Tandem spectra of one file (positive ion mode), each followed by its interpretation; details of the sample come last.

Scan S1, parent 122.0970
	105.070[100] "C8H9+ loss of NH3"
	122.096[43] "C8H12N+ precursor"
	106.074[11]
	103.050[5]
	106.032[4]
	96.966[3]
	107.022[3]
ID: Ion formula C8H12N+; adduct and structure open. Elutes at 43 s.

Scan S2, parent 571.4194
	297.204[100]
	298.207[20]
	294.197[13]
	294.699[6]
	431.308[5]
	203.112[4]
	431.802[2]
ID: Ion formula C30H60NaO8+; adduct and structure open. Elutes at 335 s.

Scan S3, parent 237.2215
	237.222[100] "C16H29O+ precursor"
	219.211[54] "C16H27+ loss of H2O"
	109.102[14] "C8H13+"
	121.102[13] "C9H13+"
	149.133[12] "C11H17+ loss of C5H12O"
	95.084[11]
	83.085[10] "C6H11+"
	135.117[10] "C10H15+"
	81.070[10] "C6H9+"
	107.085[8] "C8H11+"
	125.096[7] "C8H13O+"
	97.102[7]
	220.211[6]
	111.080[6] "C7H11O+"
	113.096[5] "C7H13O+"
	151.153[4]
	127.113[3]
	136.122[3]
	79.054[3] "C6H7+"
	99.078[3]
	163.146[3]
	177.166[3]
ID: Ion formula C16H29O+; adduct and structure open. Elutes at 340 s.

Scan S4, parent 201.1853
	201.186[100] "C12H25O2+ precursor"
	103.076[25] "C5H11O2+ loss of C7H14"
	89.059[21]
	83.086[8] "C6H11+"
	117.089[8]
	95.085[7] "C7H11+"
	131.106[5] "C7H15O2+ loss of C5H10"
	97.099[5]
	87.046[5]
	109.102[4] "C8H13+ loss of C4H12O2"
	97.065[4] "C6H9O+"
	145.120[4]
	163.144[4]
	125.096[4]
	85.104[3]
	135.102[3]
	179.102[3]
	75.044[2] "C3H7O2+"
	121.097[2]
	121.087[2]
	107.088[2]
	165.162[2]
ID: Ion formula C12H25O2+; adduct and structure open. Elutes at 368 s.

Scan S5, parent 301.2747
	265.253[100] "C18H33O+ loss of 2 H2O"
	283.265[43] "C18H35O2+ loss of H2O"
	149.133[37] "C11H17+"
	247.246[33]
	95.086[28] "C7H11+"
	266.259[26]
	135.117[26] "C10H15+"
	167.142[21]
	139.111[21]
	97.102[20] "C7H13+"
	121.102[19]
	199.169[18] "C12H23O2+"
	248.250[18]
	139.149[18]
	143.103[17]
	181.156[17]
	240.248[16]
	168.158[15]
	211.195[15]
	123.114[13]
	124.076[13]
	127.153[13]
ID: Ion formula C18H37O3+; adduct and structure open. Elutes at 380 s.

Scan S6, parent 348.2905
	348.291[100] "C22H38NO2+ precursor"
	121.065[85] "C8H9O+"
	138.091[39] "C8H12NO+"
	122.070[5]
	109.103[5]
	186.149[3]
	208.203[3]
	151.102[2]
	241.131[2]
	237.224[2]
	346.258[2]
	335.006[2]
	85.101[2]
	95.018[2]
	333.304[2]
	208.950[2]
	332.987[2]
	139.036[2]
	163.133[2]
	268.867[2]
	311.270[2]
ID: Ion formula C22H38NO2+; adduct and structure open. Elutes at 397 s.

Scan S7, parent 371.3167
	265.253[100] "C18H33O+"
	283.264[37] "C18H35O2+ loss of C4H8O2"
	247.242[26]
	266.257[20]
	89.060[16]
	284.267[10]
	135.115[9]
	83.085[9] "C6H11+"
	149.132[7] "C11H17+"
	121.102[7] "C9H13+"
	163.149[6] "C12H19+"
	213.184[6] "C13H25O2+"
	195.174[6] "C13H23O+"
	153.127[6] "C10H17O+"
	157.123[6] "C9H17O2+"
	171.137[6] "C10H19O2+"
	335.296[6]
	85.102[5] "C6H13+"
	139.112[5] "C9H15O+"
	167.144[5]
	248.246[5]
	109.101[5] "C8H13+"
ID: Level 3: related to MG 18:1, with +CH2 (+14.0157 Da). Likely C22H42O4, observed as [M+H]+. Suggests one more CH2 (methylated form or homolog). The formula is firmer than the structure. Elutes at 461 s.

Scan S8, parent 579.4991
	263.237[100] "C18H31O+"
	281.248[77] "C18H33O2+"
	245.227[38] "C18H29+"
	97.101[28] "C7H13+"
	264.240[24]
	83.085[22] "C6H11+"
	111.116[21] "C8H15+"
	125.132[17] "C9H17+"
	282.250[14]
	139.148[13] "C10H19+"
	211.170[10] "C13H23O2+"
	165.127[10] "C11H17O+"
	193.159[10] "C13H21O+"
	185.154[9] "C11H21O2+"
	179.144[9] "C12H19O+"
	161.132[9] "C12H17+"
	153.164[9] "C11H21+"
	279.230[9]
	147.117[9] "C11H15+"
	225.184[8] "C14H25O2+"
	199.167[8]
	169.122[7] "C10H17O2+"
ID: Ion formula C36H67O5+; adduct and structure open. Elutes at 528 s.

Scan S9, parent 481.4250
	263.238[100] "C18H31O+"
	245.226[64] "C18H29+"
	97.101[57] "C7H13+"
	83.085[47]
	111.118[38] "C8H15+"
	125.132[34] "C9H17+"
	264.238[28]
	151.112[25] "C10H15O+"
	147.116[25]
	281.244[22]
	179.143[19] "C12H19O+"
	161.132[19] "C12H17+"
	165.128[19] "C11H17O+"
	246.230[18]
	155.107[17] "C9H15O2+"
	167.143[16] "C11H19O+"
	221.224[16]
	139.147[16]
	193.158[15] "C13H21O+"
	207.174[15] "C14H23O+"
	81.071[15]
	137.131[14]
ID: Level 3: related to *OC(CC=CCCCCCCCC(=O)O)CCCCCC with * = one 16:1 acyl chain, with -C4H6 (-54.0470 Da). That gives C30H56O4 ([M+H]+). The link is tentative. Elutes at 550 s.

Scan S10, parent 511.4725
	265.252[100] "C18H33O+"
	283.262[41] "C18H35O2+"
	211.205[33] "C14H27O+"
	229.217[30] "C14H29O2+"
	266.255[26]
	247.237[24]
	475.450[13] "C32H59O2+ loss of 2 H2O"
	284.265[11]
	85.100[10] "C6H13+"
	121.100[9] "C9H13+"
	135.117[9] "C10H15+"
	493.460[8] "C32H61O3+ loss of H2O"
	476.456[7]
	97.100[6] "C7H13+"
	83.085[6]
	212.208[6]
	181.158[5] "C12H21O+"
	149.134[5]
	230.220[5]
	237.220[5] "C16H29O+"
	213.187[5]
	109.102[5] "C8H13+"
ID: Ion formula C32H63O4+; adduct and structure open. Elutes at 600 s.

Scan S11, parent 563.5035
	263.237[100] "C18H31O+"
	265.253[36] "C18H33O+"
	245.226[35] "C18H29+"
	281.247[28] "C18H33O2+"
	283.264[27] "C18H35O2+"
	97.101[20] "C7H13+"
	111.118[19]
	125.131[18]
	83.085[14] "C6H11+"
	264.242[14]
	179.142[13] "C12H19O+"
	109.102[12] "C8H13+"
	560.478[11]
	211.170[11] "C13H23O2+"
	165.128[9] "C11H17O+"
	545.490[9] "C36H65O3+ loss of H2O"
	561.326[9]
	95.085[9] "C7H11+"
	185.152[9]
	81.070[8] "C6H9+"
	139.146[8]
	247.240[8]
ID: Ion formula C36H67O4+; adduct and structure open. Elutes at 605 s.

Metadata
Source: Homo sapiens
Mass spectrometer: impact
Time: day 24
Extract: ethanol-water (9:1)
Material: feces
Clinical group: healthy
Method: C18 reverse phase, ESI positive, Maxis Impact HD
Study: Malawi Legume Study
Tags: Stool, metabolomics
